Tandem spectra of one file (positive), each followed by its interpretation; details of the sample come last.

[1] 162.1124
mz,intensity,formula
106.0499,100,C3H8NO3+
60.0446,57,C2H6NO+
105.0335,47,
57.0702,18,C4H9+
131.0491,15,
88.0392,13,C3H6NO2+
87.0441,11,C4H7O2+
140.0298,9,
116.0705,7,C5H10NO2+
162.1126,6,C7H16NO3+ precursor
Which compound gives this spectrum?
Composition C7H16NO3+; not identified further. Likely class: Carboxylic acids and derivatives. (p = 1.00). It comes off at 27 s.

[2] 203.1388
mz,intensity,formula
86.0964,100,C5H12N+
171.0628,41,
186.1124,32,C9H16NO3+
158.1173,12,C8H16NO2+
186.0760,11,
168.1017,10,C9H14NO2+
128.0704,10,C6H10NO2+
168.0652,10,
140.0705,9,C7H10NO2+
100.0757,9,C5H10NO+
Best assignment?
Composition C9H19N2O3+; not identified further. (p = 0.96). It comes off at 29 s.

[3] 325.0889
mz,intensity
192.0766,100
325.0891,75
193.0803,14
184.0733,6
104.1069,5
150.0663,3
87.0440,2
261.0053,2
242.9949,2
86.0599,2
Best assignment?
Composition C13H18NaO8+; not identified further. Another ion of the same compound would help confirm this. (p = 0.98). It comes off at 30 s.

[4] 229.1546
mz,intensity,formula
212.1281,100,C11H18NO3+
84.0808,66,C5H10N+
85.0648,56,C5H9O+
128.0706,41,C6H10NO2+
100.0757,29,C5H10NO+
167.0702,21,
184.1331,20,C10H18NO2+
229.1552,19,C11H21N2O3+ precursor
183.1133,15,C9H15N2O2+
116.0706,15,C5H10NO2+
Identity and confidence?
Composition C11H21N2O3+; not identified further. (p = 1.00). It comes off at 42 s.

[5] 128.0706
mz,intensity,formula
128.0704,100,C6H10NO2+ precursor
100.0757,64,C5H10NO+
82.0651,52,C5H8N+
83.0491,50,C5H7O+
81.0699,40,
55.0545,39,C4H7+
109.0284,36,
111.0440,26,C6H7O2+
83.0854,22,
101.0597,17,C5H9O2+
What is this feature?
Composition C6H10NO2+; not identified further. (p = 0.94). It comes off at 47 s.

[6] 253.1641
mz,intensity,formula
89.0597,100,C4H9O2+
133.0858,31,C6H13O3+
59.0494,18,C3H7O+
195.1226,13,C8H19O5+
87.0441,13,C4H7O2+
151.0964,10,C6H15O4+
103.0753,9,C5H11O2+
131.9741,7,
235.0963,7,
177.1121,7,C8H17O4+
Identity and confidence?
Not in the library, but it fragments like Tetraethyleneglycol monobutyl ether (CCCCOCCOCCOCCOCCO) offset by +1.9793 = +O -CH2. That gives C11H24O6 ([M+H]+). Treat the relationship as a lead only. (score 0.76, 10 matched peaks). It comes off at 88 s.

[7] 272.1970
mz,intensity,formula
128.1069,100,C7H14NO+
255.1701,97,C13H23N2O3+
272.1967,34,C13H26N3O3+ precursor
83.0855,33,C6H11+
227.1753,27,C12H23N2O2+
100.0757,19,C5H10NO+
145.1334,15,C7H17N2O+
231.0058,12,
100.1120,8,C6H14N+
256.1734,8,
What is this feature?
Composition C13H26N3O3+; not identified further. Likely class: Carboxylic acids and derivatives. (p = 0.96). It comes off at 103 s.

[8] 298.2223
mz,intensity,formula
253.1644,100,C11H25O6+
195.1226,74,C8H19O5+
87.0440,67,C4H7O2+
89.0596,61,C4H9O2+
133.0859,43,C6H13O3+
103.0753,39,C5H11O2+
194.0574,39,
298.2225,34,C13H32NO6+ precursor
209.0808,25,
59.0494,24,C3H7O+
Annotation?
Ion C13H32NO6+, likely [M+NH4]+ of C13H28O6; structure open. (p = 0.92). It comes off at 129 s.

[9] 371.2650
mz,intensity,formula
210.1487,100,C12H20NO2+
371.2647,41,C18H35N4O4+ precursor
354.2383,41,C18H32N3O4+
337.2114,29,
227.1751,25,C12H23N2O2+
244.2017,20,C12H26N3O2+
128.0704,17,C6H10NO2+
182.1538,15,C11H20NO+
100.1120,13,C6H14N+
327.2010,12,
What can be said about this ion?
Composition C18H35N4O4+; not identified further. (p = 1.00). It comes off at 148 s.

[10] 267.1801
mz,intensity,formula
89.0596,100,C4H9O2+
59.0494,70,C3H7O+
133.0859,35,C6H13O3+
103.0753,24,C5H11O2+
209.1172,17,
151.0963,13,C6H15O4+
147.1014,13,C7H15O3+
249.1484,12,
167.1064,7,C10H15O2+
231.1378,6,
Annotation?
Ion C12H27O6+, likely [M+H]+ of C12H26O6; structure open. Likely class: Organooxygen compounds. (p = 0.99). It comes off at 154 s.

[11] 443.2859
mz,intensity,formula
210.1487,100,C12H20NO2+
443.2862,73,C21H39N4O6+ precursor
426.2596,37,C21H36N3O6+
182.0812,28,C9H12NO3+
200.0917,23,C9H14NO4+
337.2116,21,C18H29N2O4+
244.2017,20,C12H26N3O2+
100.1120,18,C6H14N+
227.1755,17,C12H23N2O2+
425.2755,16,C21H37N4O5+
Identity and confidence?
Ion C21H39N4O6+, likely [M+H]+ of C21H38N4O6; structure open. Likely class: Carboxylic acids and derivatives. (p = 0.87). It comes off at 162 s.

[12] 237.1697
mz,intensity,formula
59.0494,100,C3H7O+
103.0753,26,C5H11O2+
117.0909,13,C6H13O2+
219.1009,5,
109.0647,5,C7H9O+
57.0338,5,C3H5O+
99.0440,4,C5H7O2+
87.0440,4,C4H7O2+
95.0491,4,
177.0907,4,
What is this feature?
Ion C11H25O5+, likely [M+H]+ of C11H24O5; structure open. (p = 0.94). It comes off at 165 s.

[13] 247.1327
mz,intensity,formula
247.1328,100,C15H19O3+ precursor
199.1117,52,
123.0804,29,C8H11O+
95.0491,29,C6H7O+
229.1231,29,C15H17O2+
217.1223,24,
159.0804,23,C11H11O+
187.1118,23,C13H15O+
211.1123,23,C15H15O+
145.1012,21,C11H13+
What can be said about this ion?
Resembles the [M+H-2H2O]+ spectrum of Dihydroartemisinin (CC1CCC2C(C)C(O)OC3OC4(C)CCC1C32OO4, m/z 249.1485); the precursor differs by -H2. That gives C15H19O3+. Treat the relationship as a lead only. It comes off at 166 s.

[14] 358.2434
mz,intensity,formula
89.0596,100,C4H9O2+
133.0858,66,C6H13O3+
341.2165,31,C15H33O8+
177.1120,21,C8H17O4+
283.1750,11,C12H27O7+
87.0441,9,C4H7O2+
59.0494,7,C3H7O+
239.1488,6,C10H23O6+
147.1014,6,C7H15O3+
114.0913,5,
Best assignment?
Ion C15H36NO8+, likely [M+NH4]+ of C15H32O8; structure open. Likely class: Organooxygen compounds. (p = 0.99). It comes off at 166 s.
Structure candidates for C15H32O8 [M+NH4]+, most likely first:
  COCCOCCOCCOCCOCCOCCOCCO, p=30%
  OCCCOCCOCCOCCOCCOCCOCCO, p=19%
  CC(O)COCCOCCOCCOCCOCCOCCO, p=17%
  CC(CO)OCCOCCOCCOCCOCCOCCO (in silico), p=3%
  something else, p=31%

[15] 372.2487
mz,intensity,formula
210.1487,100,C12H20NO2+
114.0913,91,C6H12NO+
372.2488,57,C18H34N3O5+ precursor
337.2118,30,C18H29N2O4+
228.1593,26,C12H22NO3+
89.0596,22,
354.2384,22,C18H32N3O4+
355.2222,20,C18H31N2O5+
182.1538,20,C11H20NO+
128.0706,17,C6H10NO2+
What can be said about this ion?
Ion C18H34N3O5+, likely [M+H]+ of C18H33N3O5; structure open. (p = 0.80). It comes off at 167 s.

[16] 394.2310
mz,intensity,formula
394.2306,100,C18H33N3NaO5+ precursor
266.1837,10,C12H25N3NaO2+
267.1897,1,
377.2035,1,C18H30N2NaO5+
Annotation?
Composition C18H33N3NaO5+; not identified further. (p = 0.94). It comes off at 168 s.

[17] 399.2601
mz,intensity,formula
210.1487,100,C12H20NO2+
337.2117,24,C18H29N2O4+
399.2592,22,C19H35N4O5+ precursor
382.2331,19,C19H32N3O5+
354.2384,19,C18H32N3O4+
182.1539,17,C11H20NO+
128.0705,14,C6H10NO2+
255.1700,13,C13H23N2O3+
100.1120,12,C6H14N+
272.1967,9,C13H26N3O3+
What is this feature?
Ion C19H35N4O5+, likely [M+H]+ of C19H34N4O5; structure open. Likely class: Carboxylic acids and derivatives. (p = 0.89). It comes off at 170 s.

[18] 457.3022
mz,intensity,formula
210.1488,100,C12H20NO2+
457.3015,71,C22H41N4O6+ precursor
86.0600,49,C4H8NO+
337.2115,27,C18H29N2O4+
244.2019,20,C12H26N3O2+
100.1120,17,C6H14N+
227.1753,17,C12H23N2O2+
228.1593,16,C12H22NO3+
89.0597,14,
439.2899,14,C22H39N4O5+
Which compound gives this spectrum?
Ion C22H41N4O6+, likely [M+H]+ of C22H40N4O6; structure open. Likely class: Carboxylic acids and derivatives. (p = 0.97). It comes off at 171 s.
Structure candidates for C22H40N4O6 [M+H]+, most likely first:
  NC(=O)CCCCC(=O)NCCCCCCNC(=O)CCCCC(=O)NCCCC(=O)O (in silico), p=16%
  something else, p=84%

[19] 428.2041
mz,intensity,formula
184.0732,100,C5H15NO4P+
104.1069,83,C5H14NO+
428.2038,37,C17H35NO9P+ precursor
103.0389,28,C4H7O3+
89.0596,23,C4H9O2+
133.0858,16,C6H13O3+
86.0963,12,C5H12N+
87.0440,8,C4H7O2+
410.1931,6,C17H33NO8P+
177.1121,4,
Best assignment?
[M+H]+ of LPC 9:1;O2, C17H34NO9P. (p = 0.90). It comes off at 172 s.

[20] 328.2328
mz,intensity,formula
89.0597,100,C4H9O2+
133.0859,53,C6H13O3+
311.2065,29,C14H31O7+
59.0494,24,C3H7O+
147.1015,14,C7H15O3+
103.0753,13,C5H11O2+
195.1227,12,C8H19O5+
177.1122,11,C8H17O4+
176.0424,8,
175.0391,7,
Identity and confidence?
Ion C14H34NO7+, likely [M+NH4]+ of C14H30O7; structure open. Likely class: Organooxygen compounds. (p = 0.96). It comes off at 172 s.
Structure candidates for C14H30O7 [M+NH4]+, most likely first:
  OCCCOCCOCCOCCOCCOCCCO, p=10%
  OCCCOCCCOCCOCCOCCOCCO (in silico), p=5%
  CC(O)COC(C)COCCOCCOCCOCCO (in silico), p=4%
  something else, p=81%

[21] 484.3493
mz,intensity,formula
114.0913,100,C6H12NO+
484.3492,95,C24H46N5O5+ precursor
210.1488,85,C12H20NO2+
467.3226,31,C24H43N4O5+
241.1545,23,C12H21N2O3+
337.2115,21,C18H29N2O4+
354.2383,17,C18H32N3O4+
128.0705,15,C6H10NO2+
357.2858,15,C18H37N4O3+
227.1752,14,C12H23N2O2+
What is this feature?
Ion C24H46N5O5+, likely [M+H]+ of C24H45N5O5; structure open. (p = 0.98). It comes off at 174 s.

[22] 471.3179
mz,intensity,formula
210.1487,100,C12H20NO2+
471.3176,72,C23H43N4O6+ precursor
100.0756,71,C5H10NO+
337.2116,32,C18H29N2O4+
244.2018,18,C12H26N3O2+
354.2383,17,C18H32N3O4+
228.1591,16,C12H22NO3+
227.1752,16,C12H23N2O2+
100.1120,16,C6H14N+
355.2211,15,
What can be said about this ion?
Ion C23H43N4O6+, likely [M+H]+ of C23H42N4O6; structure open. (p = 0.87). It comes off at 179 s.

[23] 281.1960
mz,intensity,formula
59.0494,100,C3H7O+
89.0596,45,C4H9O2+
103.0753,37,C5H11O2+
147.1015,17,C7H15O3+
117.0909,11,C6H13O2+
107.0702,8,C4H11O3+
99.0440,7,C5H7O2+
101.0597,5,C5H9O2+
281.1970,5,C13H29O6+ precursor
263.1269,5,
Annotation?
Ion C13H29O6+, likely [M+H]+ of C13H28O6; structure open. Likely class: Organooxygen compounds. (p = 0.97). It comes off at 180 s.

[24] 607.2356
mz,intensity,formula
607.2354,100,C28H40NaO13+ precursor
445.1826,34,C22H30NaO8+
189.0520,14,C9H10NaO3+
444.1751,5,C22H29NaO8+•
446.1863,4,
89.0596,2,C4H9O2+
190.0592,2,
87.0440,2,C4H7O2+
435.1231,2,
133.0859,2,C6H13O3+
What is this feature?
Ion C28H40NaO13+, likely [M+Na]+ of C28H40O13; structure open. (p = 0.95). It comes off at 185 s.
Structure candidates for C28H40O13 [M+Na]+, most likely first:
  COc1cc(CC(CO)C(CO)Cc2cc(OC)c(OC3OC(CO)C(O)C(O)C3O)c(OC)c2)cc(OC)c1O, p=45%
  COCC(Cc1cc(OC)c(O)c(OC)c1)C(COC1OC(CO)C(O)C(O)C1O)Cc1cc(O)c(O)c(OC)c1, p=4%
  COc1cc(CC(CO)C(COC2OC(CO)C(O)C(O)C2O)Cc2cc(OC)c(O)c(OC)c2)cc(OC)c1O, p=3%
  something else, p=48%

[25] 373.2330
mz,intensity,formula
114.0912,100,C6H12NO+
373.2328,26,C18H33N2O6+ precursor
210.1487,20,C12H20NO2+
242.1384,17,C12H20NO4+
355.2225,9,C18H31N2O5+
337.2118,6,C18H29N2O4+
228.1592,6,C12H22NO3+
182.1538,4,C11H20NO+
224.1279,4,
115.0946,4,
Identity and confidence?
Ion C18H33N2O6+, likely [M+H]+ of C18H32N2O6; structure open. Likely class: Carboxylic acids and derivatives. (p = 0.99). It comes off at 188 s.
Structure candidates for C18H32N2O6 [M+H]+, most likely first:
  O=C(O)CCCCCNC(=O)CCCCC(=O)NCCCCCC(=O)O, p=18%
  O=C(O)CCCCCNC(=O)CCCCCNC(=O)CCCCC(=O)O (in silico), p=15%
  something else, p=67%

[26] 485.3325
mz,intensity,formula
210.1487,100,C12H20NO2+
114.0913,91,C6H12NO+
485.3332,74,C24H45N4O6+ precursor
337.2114,25,C18H29N2O4+
244.2017,16,C12H26N3O2+
100.1120,16,C6H14N+
209.1647,16,C12H21N2O+
468.3068,15,C24H42N3O6+
182.1538,15,C11H20NO+
227.1752,15,C12H23N2O2+
Which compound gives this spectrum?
Ion C24H45N4O6+, likely [M+H]+ of C24H44N4O6; structure open. Likely class: Fatty Acyls. (p = 0.98). It comes off at 190 s.

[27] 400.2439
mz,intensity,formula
210.1488,100,C12H20NO2+
337.2118,29,C18H29N2O4+
182.1539,20,C11H20NO+
382.2332,18,C19H32N3O5+
228.1594,15,C12H22NO3+
400.2430,14,C19H34N3O6+ precursor
100.1120,14,C6H14N+
128.0706,13,C6H10NO2+
354.2385,11,C18H32N3O4+
355.2211,10,
What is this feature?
Ion C19H34N3O6+, likely [M+H]+ of C19H33N3O6; structure open. (p = 0.79). It comes off at 190 s.

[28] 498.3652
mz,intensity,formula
210.1488,100,C12H20NO2+
498.3647,77,C25H48N5O5+ precursor
128.1069,48,C7H14NO+
255.1701,33,C13H23N2O3+
114.0913,29,C6H12NO+
481.3393,27,C25H45N4O5+
337.2117,26,C18H29N2O4+
128.0705,22,C6H10NO2+
354.2379,21,C18H32N3O4+
100.1120,19,C6H14N+
What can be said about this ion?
Ion C25H48N5O5+, likely [M+H]+ of C25H47N5O5; structure open. (p = 0.97). It comes off at 191 s.

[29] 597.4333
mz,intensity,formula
210.1487,100,C12H20NO2+
597.4328,72,C30H57N6O6+ precursor
580.4067,30,C30H54N5O6+
209.1647,24,C12H21N2O+
337.2110,20,
227.1752,19,C12H23N2O2+
354.2383,17,C18H32N3O4+
100.1120,16,C6H14N+
336.2277,15,C18H30N3O3+
470.3698,14,C24H48N5O4+
Best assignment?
Ion C30H57N6O6+, likely [M+H]+ of C30H56N6O6; structure open. Likely class: Fatty Acyls. (p = 0.94). It comes off at 193 s.
Structure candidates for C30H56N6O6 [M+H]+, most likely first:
  NC(=O)CCCCC(=O)NCCCCCCNC(=O)CCCCC(=O)NCCCCCCNC(=O)CCCCC(N)=O (in silico), p=14%
  something else, p=86%

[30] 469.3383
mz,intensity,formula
210.1488,100,C12H20NO2+
469.3379,56,C24H45N4O5+ precursor
226.1436,52,C12H20NO3+
354.2384,35,C18H32N3O4+
337.2113,27,C18H29N2O4+
452.3122,22,C24H42N3O5+
98.0964,21,C6H12N+
198.1488,21,C11H20NO2+
453.3457,20,
100.1120,19,C6H14N+
Which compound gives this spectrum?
Ion C24H45N4O5+, likely [M+H]+ of C24H44N4O5; structure open. (p = 0.95). It comes off at 195 s.

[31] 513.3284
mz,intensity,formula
210.1487,100,C12H20NO2+
114.0913,98,C6H12NO+
513.3270,66,C25H45N4O7+ precursor
337.2116,24,C18H29N2O4+
382.2331,17,C19H32N3O5+
272.1967,15,C13H26N3O3+
100.1120,15,C6H14N+
182.1539,14,C11H20NO+
209.1647,11,C12H21N2O+
255.1701,11,C13H23N2O3+
Best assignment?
Ion C25H45N4O7+, likely [M+H]+ of C25H44N4O7; structure open. (p = 0.95). It comes off at 207 s.

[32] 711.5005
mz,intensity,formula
210.1487,100,C12H20NO2+
711.4999,83,C36H67N6O8+ precursor
114.0912,46,C6H12NO+
209.1646,26,C12H21N2O+
337.2108,19,
100.1120,18,C6H14N+
336.2275,15,C18H30N3O3+
228.1591,15,C12H22NO3+
182.1538,14,C11H20NO+
227.1751,13,C12H23N2O2+
What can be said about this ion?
Ion C36H67N6O8+, likely [M+H]+ of C36H66N6O8; structure open. (p = 0.72). It comes off at 214 s.

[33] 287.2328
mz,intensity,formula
184.1696,100,C11H22NO+
113.0597,29,C6H9O2+
85.0284,22,C4H5O2+
185.1731,6,
127.1117,4,C8H15O+
227.1273,3,
60.0811,2,
69.0335,2,
287.2347,2,C15H31N2O3+ precursor
99.0440,2,
Identity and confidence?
Composition C15H31N2O3+; not identified further. (p = 0.92). It comes off at 218 s.
Structure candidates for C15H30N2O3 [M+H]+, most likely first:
  carboxymethyl-dimethyl-[3-(octanoylamino)propyl]azanium, CCCCCCCC(=O)NCCC[N+](C)(C)CC(=O)[O-], p=23%
  something else, p=77%

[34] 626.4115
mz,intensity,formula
210.1488,100,C12H20NO2+
626.4127,47,C31H56N5O8+ precursor
337.2113,22,C18H29N2O4+
228.1592,16,C12H22NO3+
182.1539,15,C11H20NO+
100.1120,15,C6H14N+
209.1646,14,C12H21N2O+
608.4013,13,C31H54N5O7+
128.0705,11,C6H10NO2+
336.2278,10,C18H30N3O3+
Which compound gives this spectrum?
Ion formula probably C31H56N5O8+. (p = 0.60). It comes off at 218 s.

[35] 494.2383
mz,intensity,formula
297.1482,100,C19H21O3+
279.1377,79,
237.0908,20,C16H13O2+
223.0753,14,C15H11O2+
99.0804,14,C6H11O+
298.1517,13,
251.1062,10,C17H15O2+
211.0753,10,C14H11O2+
280.1413,9,
261.1272,9,C19H17O+
Best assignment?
Ion C25H36NO9+, likely [M+NH4]+ of C25H32O9; structure open. (p = 0.99). It comes off at 223 s.

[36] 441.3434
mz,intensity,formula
210.1487,100,C12H20NO2+
198.1488,98,C11H20NO2+
441.3432,96,C23H45N4O4+ precursor
424.3166,39,C23H42N3O4+
170.1537,34,C10H20NO+
244.2018,30,C12H26N3O2+
297.2532,25,C17H33N2O2+
314.2798,22,C17H36N3O2+
337.2110,20,
100.1120,19,C6H14N+
Best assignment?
Ion C23H45N4O4+, likely [M+H]+ of C23H44N4O4; structure open. (p = 0.98). It comes off at 231 s.

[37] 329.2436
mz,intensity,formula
198.1488,100,C11H20NO2+
114.0913,94,C6H12NO+
329.2435,49,C17H33N2O4+ precursor
170.1538,38,C10H20NO+
242.1385,12,C12H20NO4+
88.1120,10,C5H14N+
199.1521,8,
197.1649,4,C11H21N2O+
85.0647,4,
115.0947,3,
Identity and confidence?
Ion C17H33N2O4+, likely [M+H]+ of C17H32N2O4; structure open. Likely class: Fatty Acyls. (p = 1.00). It comes off at 236 s.
Structure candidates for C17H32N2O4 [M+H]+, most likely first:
  CCCCCNC(=O)CCCCC(=O)NCCCCCC(=O)O (in silico), p=21%
  something else, p=79%

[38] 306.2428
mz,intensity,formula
306.2424,100,C19H32NO2+ precursor
91.0541,33,C7H7+
214.1799,20,C12H24NO2+
107.0491,19,C7H7O+
131.0490,16,C9H7O+
58.0654,9,C3H8N+
173.0960,8,
187.1117,7,
133.0647,6,C9H9O+
159.0803,5,C11H11O+
What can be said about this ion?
Ion C19H32NO2+, likely [M]+ of C19H32NO2; structure open. (p = 0.93). It comes off at 242 s.
Structure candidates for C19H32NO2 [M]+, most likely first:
  C[N+](C)(CCCCCCCCCC(=O)O)Cc1ccccc1 (in silico), p=14%
  something else, p=86%

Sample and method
Source given for the study: built environment
MS platform: Q Exactive
Sample: surface location: floor_lab; extract: 50% ethanol; material: cloth surface swab; method: C18 positive ESI Q Exactive Plus; setting: research building
Data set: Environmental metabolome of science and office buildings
